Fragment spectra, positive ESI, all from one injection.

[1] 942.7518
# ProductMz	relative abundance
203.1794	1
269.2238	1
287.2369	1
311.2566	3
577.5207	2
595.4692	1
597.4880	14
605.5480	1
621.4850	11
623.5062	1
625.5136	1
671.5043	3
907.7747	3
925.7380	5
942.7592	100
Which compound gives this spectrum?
triacylglycerol; TG 58:11; C61H96O6; [M+NH4]+. Sum composition; the individual chains are not resolved. Elutes at 9.8 min.
Peak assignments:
m/z 942.7592 C61H100NO6+ precursor
m/z 671.5043 C45H67O4+
m/z 621.4850 C41H65O4+
m/z 605.5480 C39H73O4+
m/z 597.4880 C39H65O4+
m/z 595.4692 C39H63O4+
m/z 577.5207 C37H69O4+
m/z 311.2566 C19H35O3+
m/z 287.2369 C20H31O+
m/z 203.1794 C15H23+

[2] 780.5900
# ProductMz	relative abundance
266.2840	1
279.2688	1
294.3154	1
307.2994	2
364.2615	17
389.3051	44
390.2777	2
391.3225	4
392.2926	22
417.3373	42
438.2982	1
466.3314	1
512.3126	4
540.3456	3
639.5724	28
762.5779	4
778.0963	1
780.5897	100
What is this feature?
Likely formula C45H82NO7P ([M+H]+, ion C45H83NO7P+). Likely class: Glycerophospholipids. (p = 0.99). Elutes at 7.5 min.
Peak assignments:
m/z 780.5897 C45H83NO7P+ precursor
m/z 762.5779 C45H81NO6P+ (loss of H2O)
m/z 639.5724 C43H75O3+
m/z 540.3456 C29H51NO6P+
m/z 512.3126 C27H47NO6P+
m/z 417.3373 C27H45O3+
m/z 392.2926 C20H43NO4P+
m/z 391.3225 C25H43O3+
m/z 389.3051 C25H41O3+
m/z 364.2615 C18H39NO4P+

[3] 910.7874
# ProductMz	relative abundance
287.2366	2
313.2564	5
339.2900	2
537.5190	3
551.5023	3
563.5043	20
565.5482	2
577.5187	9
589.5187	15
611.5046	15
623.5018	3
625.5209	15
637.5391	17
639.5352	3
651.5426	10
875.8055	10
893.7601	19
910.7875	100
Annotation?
Composition C58H104NO6+; not identified further. Likely class: Glycerolipids. (p = 0.99). Elutes at 10.2 min.
Peak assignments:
m/z 910.7875 C58H104NO6+ precursor
m/z 893.7601 C58H101O6+ (loss of NH3)
m/z 651.5426 C39H73NO6+•
m/z 639.5352 C42H71O4+
m/z 637.5391 C39H73O6+
m/z 625.5209 C41H69O4+
m/z 623.5018 C41H67O4+
m/z 611.5046 C40H67O4+
m/z 589.5187 C38H69O4+
m/z 577.5187 C37H69O4+
m/z 563.5043 C36H67O4+
m/z 551.5023 C35H67O4+
m/z 339.2900 C21H39O3+
m/z 287.2366 C20H31O+

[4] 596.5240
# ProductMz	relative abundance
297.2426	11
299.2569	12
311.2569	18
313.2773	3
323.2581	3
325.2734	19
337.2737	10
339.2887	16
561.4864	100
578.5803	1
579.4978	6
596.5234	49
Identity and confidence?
Likely formula C36H66O5 ([M+NH4]+, ion C36H70NO5+). Likely class: Glycerolipids. (p = 1.00). Elutes at 7.3 min.
Peak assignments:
m/z 596.5234 C36H70NO5+ precursor
m/z 579.4978 C36H67O5+ (loss of NH3)
m/z 561.4864 C36H65O4+ (loss of H2O + NH3)
m/z 339.2887 C21H39O3+
m/z 337.2737 C21H37O3+
m/z 325.2734 C20H37O3+
m/z 311.2569 C19H35O3+
m/z 299.2569 C18H35O3+
m/z 297.2426 C18H33O3+

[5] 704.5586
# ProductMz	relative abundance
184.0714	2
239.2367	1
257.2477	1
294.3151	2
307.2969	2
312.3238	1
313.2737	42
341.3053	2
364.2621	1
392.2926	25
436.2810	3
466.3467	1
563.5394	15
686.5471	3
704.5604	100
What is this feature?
Composition C39H79NO7P+; not identified further. Likely class: Glycerophospholipids. (p = 1.00). Elutes at 7.6 min.
Peak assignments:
m/z 704.5604 C39H79NO7P+ precursor
m/z 686.5471 C39H77NO6P+ (loss of H2O)
m/z 563.5394 C37H71O3+
m/z 436.2810 C21H43NO6P+
m/z 392.2926 C20H43NO4P+
m/z 341.3053 C21H41O3+
m/z 313.2737 C19H37O3+

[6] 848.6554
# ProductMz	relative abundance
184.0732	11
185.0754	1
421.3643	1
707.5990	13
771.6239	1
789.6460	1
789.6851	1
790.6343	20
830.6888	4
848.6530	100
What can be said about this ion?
[M+H]+ of PC O-42:6, C50H90NO7P (rule-based lipid annotation). Elutes at 7.6 min.
Peak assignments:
m/z 848.6530 C50H91NO7P+ precursor
m/z 771.6239 C45H88O7P+ (loss of C5H3N)
m/z 707.5990 C47H79O4+
m/z 184.0732 C5H15NO4P+

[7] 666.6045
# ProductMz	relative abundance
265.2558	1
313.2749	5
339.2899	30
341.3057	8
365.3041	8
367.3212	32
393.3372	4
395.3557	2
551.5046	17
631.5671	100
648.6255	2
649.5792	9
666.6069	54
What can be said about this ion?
DG 18:1_20:1, C41H76O5, [M+NH4]+; diacylglycerol by its class-specific fragments. Elutes at 8.5 min.
Peak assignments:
m/z 666.6069 C41H80NO5+ precursor
m/z 649.5792 C41H77O5+ (loss of NH3)
m/z 631.5671 C41H75O4+ (loss of H2O + NH3)
m/z 551.5046 C35H67O4+
m/z 393.3372 C25H45O3+
m/z 367.3212 C23H43O3+
m/z 365.3041 C23H41O3+
m/z 341.3057 C21H41O3+
m/z 339.2899 C21H39O3+
m/z 313.2749 C19H37O3+

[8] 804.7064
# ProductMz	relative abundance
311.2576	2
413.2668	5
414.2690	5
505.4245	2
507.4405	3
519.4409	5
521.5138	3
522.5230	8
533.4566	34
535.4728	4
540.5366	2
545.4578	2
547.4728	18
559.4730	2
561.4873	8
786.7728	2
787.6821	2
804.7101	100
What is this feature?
Composition C50H94NO6+; not identified further. Likely class: Glycerolipids. (p = 1.00). Elutes at 9.8 min.
Peak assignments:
m/z 804.7101 C50H94NO6+ precursor
m/z 787.6821 C50H91O6+ (loss of NH3)
m/z 561.4873 C36H65O4+
m/z 559.4730 C36H63O4+
m/z 547.4728 C35H63O4+
m/z 545.4578 C35H61O4+
m/z 540.5366 C34H70NO3+
m/z 535.4728 C34H63O4+
m/z 533.4566 C34H61O4+
m/z 522.5230 C34H68NO2+
m/z 519.4409 C33H59O4+
m/z 507.4405 C32H59O4+
m/z 505.4245 C32H57O4+
m/z 413.2668 C26H37O4+
m/z 311.2576 C19H35O3+

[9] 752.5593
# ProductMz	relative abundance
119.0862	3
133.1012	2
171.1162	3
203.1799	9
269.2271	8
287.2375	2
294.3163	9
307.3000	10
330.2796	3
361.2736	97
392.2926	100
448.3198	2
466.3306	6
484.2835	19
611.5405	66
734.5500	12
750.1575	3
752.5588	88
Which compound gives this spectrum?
Composition C43H79NO7P+; not identified further. Likely class: Glycerophospholipids. (p = 0.99). Elutes at 7.2 min.
Peak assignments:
m/z 752.5588 C43H79NO7P+ precursor
m/z 734.5500 C43H77NO6P+ (loss of H2O)
m/z 611.5405 C41H71O3+
m/z 484.2835 C25H43NO6P+
m/z 466.3306 C23H49NO6P+
m/z 392.2926 C20H43NO4P+
m/z 361.2736 C23H37O3+
m/z 307.3000 C21H39O+
m/z 294.3163 C20H40N+
m/z 269.2271 C20H29+
m/z 203.1799 C15H23+

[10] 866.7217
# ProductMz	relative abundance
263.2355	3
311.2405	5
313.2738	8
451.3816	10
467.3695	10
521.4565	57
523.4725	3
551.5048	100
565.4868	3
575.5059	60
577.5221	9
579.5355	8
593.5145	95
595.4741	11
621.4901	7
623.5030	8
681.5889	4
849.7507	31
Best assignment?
Composition C55H96NO6+; not identified further. Likely class: Glycerolipids. (p = 0.92). Elutes at 9.8 min.
Peak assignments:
m/z 623.5030 C41H67O4+
m/z 621.4901 C41H65O4+
m/z 595.4741 C39H63O4+
m/z 593.5145 C37H69O5+
m/z 579.5355 C37H71O4+
m/z 551.5048 C35H67O4+
m/z 521.4565 C33H61O4+
m/z 467.3695 C35H47+
m/z 313.2738 C19H37O3+

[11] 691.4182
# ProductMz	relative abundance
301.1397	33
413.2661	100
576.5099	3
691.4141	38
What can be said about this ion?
Composition C40H60NaO8+; not identified further. (p = 0.95). Elutes at 8.8 min.
Peak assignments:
m/z 691.4141 C40H60NaO8+ precursor
m/z 413.2661 C24H38NaO4+
m/z 301.1397 C16H22NaO4+

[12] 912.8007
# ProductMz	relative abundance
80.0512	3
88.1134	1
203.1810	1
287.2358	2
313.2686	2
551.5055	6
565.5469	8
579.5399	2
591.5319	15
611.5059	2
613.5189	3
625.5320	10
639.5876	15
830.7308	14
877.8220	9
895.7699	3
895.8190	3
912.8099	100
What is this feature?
Lipid: TG 55:5 (C58H102O6, [M+NH4]+). Sum composition; the individual chains are not resolved. Elutes at 10.5 min.
Peak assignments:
m/z 912.8099 C58H106NO6+ precursor
m/z 613.5189 C40H69O4+
m/z 611.5059 C40H67O4+
m/z 591.5319 C38H71O4+
m/z 579.5399 C40H69NO+•
m/z 551.5055 C35H67O4+
m/z 287.2358 C20H31O+

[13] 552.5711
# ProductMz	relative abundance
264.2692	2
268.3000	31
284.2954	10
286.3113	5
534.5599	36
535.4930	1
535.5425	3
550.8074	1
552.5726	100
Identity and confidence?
Likely formula C36H73NO2 ([M+H]+, ion C36H74NO2+). (p = 0.98). Elutes at 8.0 min.
Possible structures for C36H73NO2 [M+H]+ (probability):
N-[(2S,3R)-3-hydroxyoctadecan-2-yl]octadecanamide, CCCCCCCCCCCCCCCCCC(=O)NC(C)C(O)CCCCCCCCCCCCCCC (0.30)
N-(12-hydroxyoctadecyl)octadecanamide, CCCCCCCCCCCCCCCCCC(=O)NCCCCCCCCCCCC(O)CCCCCC (0.04)
something else (0.66)
Peak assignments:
m/z 552.5726 C36H74NO2+ precursor
m/z 535.5425 C36H71O2+ (loss of NH3)
m/z 534.5599 C36H72NO+ (loss of H2O)
m/z 286.3113 C18H40NO+
m/z 284.2954 C18H38NO+
m/z 268.3000 C18H38N+
m/z 264.2692 C18H34N+

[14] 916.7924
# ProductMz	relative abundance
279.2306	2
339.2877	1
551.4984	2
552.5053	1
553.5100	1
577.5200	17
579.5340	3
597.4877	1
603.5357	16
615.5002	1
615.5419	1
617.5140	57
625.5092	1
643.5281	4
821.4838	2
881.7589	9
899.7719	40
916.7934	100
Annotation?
Likely formula C57H102O7 ([M+NH4]+, ion C57H106NO7+). Likely class: Glycerolipids. (p = 0.94). Elutes at 9.6 min.
Peak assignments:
m/z 916.7934 C57H106NO7+ precursor
m/z 899.7719 C57H103O7+ (loss of NH3)
m/z 881.7589 C57H101O6+ (loss of H2O + NH3)
m/z 643.5281 C41H71O5+
m/z 617.5140 C39H69O5+
m/z 603.5357 C39H71O4+
m/z 579.5340 C37H71O4+
m/z 577.5200 C37H69O4+

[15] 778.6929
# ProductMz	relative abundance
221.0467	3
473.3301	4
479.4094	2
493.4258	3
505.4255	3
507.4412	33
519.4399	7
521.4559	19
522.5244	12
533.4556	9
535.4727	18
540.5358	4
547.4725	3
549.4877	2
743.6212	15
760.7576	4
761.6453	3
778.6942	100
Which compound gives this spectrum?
Composition C48H92NO6+; not identified further. Likely class: Glycerolipids. (p = 1.00). Elutes at 9.7 min.
Peak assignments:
m/z 778.6942 C48H92NO6+ precursor
m/z 549.4877 C35H65O4+
m/z 547.4725 C35H63O4+
m/z 540.5358 C34H70NO3+
m/z 535.4727 C34H63O4+
m/z 533.4556 C34H61O4+
m/z 522.5244 C34H68NO2+
m/z 521.4559 C33H61O4+
m/z 519.4399 C33H59O4+
m/z 507.4412 C32H59O4+
m/z 505.4255 C32H57O4+
m/z 493.4258 C31H57O4+
m/z 479.4094 C30H55O4+

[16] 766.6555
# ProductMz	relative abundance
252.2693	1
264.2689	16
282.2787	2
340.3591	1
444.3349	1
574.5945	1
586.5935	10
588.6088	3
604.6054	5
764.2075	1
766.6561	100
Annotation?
Composition C46H88NO7+; not identified further. (p = 0.96). Elutes at 7.8 min.
Peak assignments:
m/z 766.6561 C46H88NO7+ precursor
m/z 604.6054 C40H78NO2+
m/z 588.6088 C40H78NO+
m/z 586.5935 C40H76NO+
m/z 574.5945 C39H76NO+
m/z 340.3591 C22H46NO+
m/z 282.2787 C18H36NO+
m/z 264.2689 C18H34N+
m/z 252.2693 C17H34N+

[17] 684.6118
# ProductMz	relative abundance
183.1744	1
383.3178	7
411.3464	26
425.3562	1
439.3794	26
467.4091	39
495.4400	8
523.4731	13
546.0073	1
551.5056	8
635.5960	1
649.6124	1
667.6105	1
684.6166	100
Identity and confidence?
Composition C41H82NO6+; not identified further. Likely class: Glycerolipids. (p = 1.00). Elutes at 9.1 min.
Peak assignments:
m/z 684.6166 C41H82NO6+ precursor
m/z 523.4731 C33H63O4+
m/z 495.4400 C31H59O4+
m/z 467.4091 C29H55O4+
m/z 439.3794 C27H51O4+
m/z 411.3464 C25H47O4+

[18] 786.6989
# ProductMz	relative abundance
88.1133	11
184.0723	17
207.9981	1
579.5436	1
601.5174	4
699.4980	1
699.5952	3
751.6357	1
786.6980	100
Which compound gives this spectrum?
Unassigned. Elutes at 9.0 min.

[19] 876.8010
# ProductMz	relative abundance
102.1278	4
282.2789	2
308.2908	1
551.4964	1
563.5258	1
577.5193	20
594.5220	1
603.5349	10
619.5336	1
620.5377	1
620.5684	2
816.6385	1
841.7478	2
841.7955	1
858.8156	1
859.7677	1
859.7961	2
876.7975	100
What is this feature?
Composition C55H106NO6+; not identified further. Likely class: Glycerolipids. (p = 1.00). Elutes at 9.8 min.
Peak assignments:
m/z 876.7975 C55H106NO6+ precursor
m/z 603.5349 C39H71O4+
m/z 577.5193 C37H69O4+
m/z 282.2789 C18H36NO+

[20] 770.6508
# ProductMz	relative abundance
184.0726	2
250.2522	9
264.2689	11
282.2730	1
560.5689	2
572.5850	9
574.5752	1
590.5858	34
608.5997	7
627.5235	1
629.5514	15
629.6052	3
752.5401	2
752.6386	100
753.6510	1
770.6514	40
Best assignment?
Likely formula C45H87NO8 ([M+H]+, ion C45H88NO8+). Likely class: Sphingolipids. (p = 0.98). Elutes at 7.6 min.
Peak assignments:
m/z 770.6514 C45H88NO8+ precursor
m/z 752.6386 C45H86NO7+ (loss of H2O)
m/z 608.5997 C39H78NO3+
m/z 590.5858 C39H76NO2+
m/z 264.2689 C18H34N+
m/z 250.2522 C17H32N+

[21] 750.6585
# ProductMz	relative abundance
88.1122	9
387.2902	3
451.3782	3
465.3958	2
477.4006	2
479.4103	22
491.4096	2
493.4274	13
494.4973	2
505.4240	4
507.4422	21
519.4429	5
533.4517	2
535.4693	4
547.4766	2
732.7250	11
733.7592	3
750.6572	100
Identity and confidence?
Composition C46H88NO6+; not identified further. Likely class: Glycerolipids. (p = 1.00). Elutes at 9.4 min.
Peak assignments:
m/z 750.6572 C46H88NO6+ precursor
m/z 535.4693 C34H63O4+
m/z 519.4429 C33H59O4+
m/z 507.4422 C32H59O4+
m/z 505.4240 C32H57O4+
m/z 493.4274 C31H57O4+
m/z 491.4096 C31H55O4+
m/z 479.4103 C30H55O4+
m/z 465.3958 C29H53O4+
m/z 451.3782 C28H51O4+
m/z 387.2902 C25H39O3+

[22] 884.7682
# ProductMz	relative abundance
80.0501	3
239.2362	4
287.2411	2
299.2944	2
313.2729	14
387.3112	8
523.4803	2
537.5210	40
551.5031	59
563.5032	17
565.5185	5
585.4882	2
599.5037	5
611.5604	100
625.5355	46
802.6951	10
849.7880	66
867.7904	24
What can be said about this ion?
Best ion formula, uncertain: C56H102NO6+. Elutes at 10.3 min.
Peak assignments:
m/z 802.6951 C50H92NO6+ (loss of C6H10)
m/z 611.5604 C38H75O5+
m/z 599.5037 C39H67O4+
m/z 565.5185 C36H69O4+
m/z 563.5032 C36H67O4+
m/z 551.5031 C35H67O4+
m/z 387.3112 C22H43O5+
m/z 313.2729 C19H37O3+

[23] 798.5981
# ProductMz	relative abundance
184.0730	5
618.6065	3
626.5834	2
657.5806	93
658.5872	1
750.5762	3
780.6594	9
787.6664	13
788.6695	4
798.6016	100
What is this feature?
[M+H]+ of PE 40:3, C45H84NO8P (rule-based lipid annotation). Elutes at 7.6 min.
Peak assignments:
m/z 798.6016 C45H85NO8P+ precursor
m/z 657.5806 C43H77O4+

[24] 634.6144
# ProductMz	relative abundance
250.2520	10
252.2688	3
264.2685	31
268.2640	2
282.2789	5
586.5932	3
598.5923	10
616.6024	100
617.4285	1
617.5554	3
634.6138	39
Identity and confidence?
Fragments are those of a ceramide. Mass fits Cer 41:2;O2, C41H79NO3, as [M+H]+. Only the total of carbons and double bonds is known. Elutes at 8.2 min.
Peak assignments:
m/z 634.6138 C41H80NO3+ precursor
m/z 616.6024 C41H78NO2+ (loss of H2O)
m/z 598.5923 C41H76NO+ (loss of 2 H2O)
m/z 282.2789 C18H36NO+
m/z 264.2685 C18H34N+
m/z 250.2520 C17H32N+

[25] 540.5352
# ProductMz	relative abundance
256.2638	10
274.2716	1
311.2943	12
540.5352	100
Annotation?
Composition C34H70NO3+; not identified further. Likely class: Fatty Acyls. (p = 1.00). Elutes at 8.1 min.
Peak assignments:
m/z 540.5352 C34H70NO3+ precursor
m/z 311.2943 C20H39O2+
m/z 256.2638 C16H34NO+

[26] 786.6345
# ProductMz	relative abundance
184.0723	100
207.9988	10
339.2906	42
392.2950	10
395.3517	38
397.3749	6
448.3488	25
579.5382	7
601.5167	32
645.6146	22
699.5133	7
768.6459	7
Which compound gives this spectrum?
Precursor ion composition C45H89NO7P+; no structure assigned. Elutes at 8.6 min.
Peak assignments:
m/z 395.3517 C25H47O3+
m/z 392.2950 C27H38NO+
m/z 339.2906 C21H39O3+
m/z 184.0723 C9H12O4+•

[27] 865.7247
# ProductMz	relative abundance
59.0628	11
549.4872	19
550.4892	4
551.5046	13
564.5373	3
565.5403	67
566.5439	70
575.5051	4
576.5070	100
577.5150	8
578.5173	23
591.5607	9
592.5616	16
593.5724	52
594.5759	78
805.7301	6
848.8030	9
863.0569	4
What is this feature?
Best ion formula, uncertain: C54H98NaO6+. Elutes at 10.3 min.
Peak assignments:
m/z 805.7301 C51H97O6+ (loss of C3HNa)
m/z 594.5759 C42H74O+•
m/z 577.5150 C35H70NaO4+
m/z 575.5051 C37H67O4+
m/z 566.5439 C40H70O+•
m/z 551.5046 C35H67O4+

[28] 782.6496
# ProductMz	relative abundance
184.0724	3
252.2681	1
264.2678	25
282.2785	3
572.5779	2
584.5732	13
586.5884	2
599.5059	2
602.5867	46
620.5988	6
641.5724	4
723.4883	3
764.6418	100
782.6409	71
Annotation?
Level 3: related to HexCer 35:1;O2, with +C5H8 (+68.0626 Da). Formula C46H87NO8, [M+H]+. The scaffold is a hypothesis. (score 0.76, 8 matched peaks). Elutes at 7.4 min.
Peak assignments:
m/z 602.5867 C40H76NO2+
m/z 572.5779 C39H74NO+
m/z 282.2785 C18H36NO+
m/z 264.2678 C18H34N+
m/z 252.2681 C17H34N+

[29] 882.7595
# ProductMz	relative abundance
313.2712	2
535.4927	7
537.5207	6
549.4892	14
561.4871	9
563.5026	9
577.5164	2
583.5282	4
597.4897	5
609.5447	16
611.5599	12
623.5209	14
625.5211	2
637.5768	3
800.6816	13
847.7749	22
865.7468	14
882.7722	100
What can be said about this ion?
Lipid: TG 53:6 (C56H96O6, [M+NH4]+). Elutes at 10.0 min.
Peak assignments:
m/z 637.5768 C40H77O5+
m/z 625.5211 C41H69O4+
m/z 611.5599 C38H75O5+
m/z 609.5447 C38H73O5+
m/z 597.4897 C39H65O4+
m/z 583.5282 C36H71O5+
m/z 577.5164 C37H69O4+
m/z 563.5026 C36H67O4+
m/z 561.4871 C36H65O4+
m/z 549.4892 C35H65O4+

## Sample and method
Species: Mus musculus
Study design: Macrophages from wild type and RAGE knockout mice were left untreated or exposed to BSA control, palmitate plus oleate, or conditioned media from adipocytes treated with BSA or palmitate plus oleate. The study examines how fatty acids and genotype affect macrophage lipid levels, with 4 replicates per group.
Method: QTOF positive mode
Material: macrophages
Genotype: RAGE knockout
Treatment: adipocyte conditioned medium, palmitate + oleate
Dataset: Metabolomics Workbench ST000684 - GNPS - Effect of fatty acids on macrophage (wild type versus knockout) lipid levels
